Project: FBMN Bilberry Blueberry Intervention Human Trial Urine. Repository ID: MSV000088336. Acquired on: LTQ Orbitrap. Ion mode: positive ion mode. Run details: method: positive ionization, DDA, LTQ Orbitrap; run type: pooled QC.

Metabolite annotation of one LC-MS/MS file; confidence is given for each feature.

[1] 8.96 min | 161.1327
51.9572 : 5 / 51.9693 : 5 / 57.0694 : 8 = C4H9+ loss of C8H8 / 70.9215 : 9 / 91.0542 : 13 = C7H7+ loss of C5H10 / 105.0698 : 94 = C8H9+ loss of C4H8 / 111.1364 : 4 / 111.1406 : 4 / 119.0854 : 100 = C9H11+ loss of C3H6 / 133.1012 : 19 = C10H13+ loss of C2H4 / 143.0401 : 15 / 156.9885 : 7
Assignment: The ion is C12H17+. Likely class: Benzene and substituted derivatives. Estimated probability 1.00.
Chance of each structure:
- 37% 1-[4-(2-methylpropyl)phenyl]ethan-1-ol, CC(C)Cc1ccc(C(C)O)cc1 as [M+H-H2O]+
- 3% 1-ethenyl-4-(2-methylpropyl)benzene, C=Cc1ccc(CC(C)C)cc1 as [M+H]+
- 60% none of these

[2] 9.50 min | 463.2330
191.1069 : 15 = C12H15O2+ / 205.1225 : 28 = C13H17O2+ / 245.1540 : 7 / 287.2008 : 100 = C19H27O2+ loss of C6H8O6 / 341.3741 : 4 / 367.1384 : 5 = C18H23O8+ loss of C7H12 / 427.2125 : 7 / 445.2222 : 9 = C25H33O7+ loss of H2O
Assignment: The ion is C25H35O8+. Estimated probability 1.00.

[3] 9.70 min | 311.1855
237.1123 : 50 = C13H17O4+ loss of C4H10O / 255.1229 : 43 = C13H19O5+ loss of C4H8 / 293.1748 : 100 = C17H25O4+ loss of H2O
Assignment: C17H27O5+; most likely C17H26O5 as [M+H]+. No structure assigned. Estimated probability 0.98.

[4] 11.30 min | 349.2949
89.0596 : 10 / 133.0859 : 21 / 143.0401 : 9 / 177.1122 : 17 / 190.7741 : 4 / 191.7760 : 9 / 195.1228 : 100 = C8H19O5+ loss of C11H22 / 199.9220 : 8 / 200.8232 : 9 / 207.8507 : 6 / 243.2312 : 17 = C15H31O2+ loss of C4H10O3 / 263.0603 : 7 / 287.2618 : 4 / 315.1318 : 5 / 341.2524 : 4 / 341.3724 : 25
Assignment: C19H41O5+; most likely C19H40O5 as [M+H]+. No structure assigned. Likely class: Organooxygen compounds. Estimated probability 0.93.
Chance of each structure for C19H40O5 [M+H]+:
- 38% 2-[2-[2-(2-undecoxyethoxy)ethoxy]ethoxy]ethanol, CCCCCCCCCCCOCCOCCOCCOCCO
- 4% 2-[2-[2-(2-undecan-5-yloxyethoxy)ethoxy]ethoxy]ethanol, CCCCCCC(CCCC)OCCOCCOCCOCCO
- 58% none of these
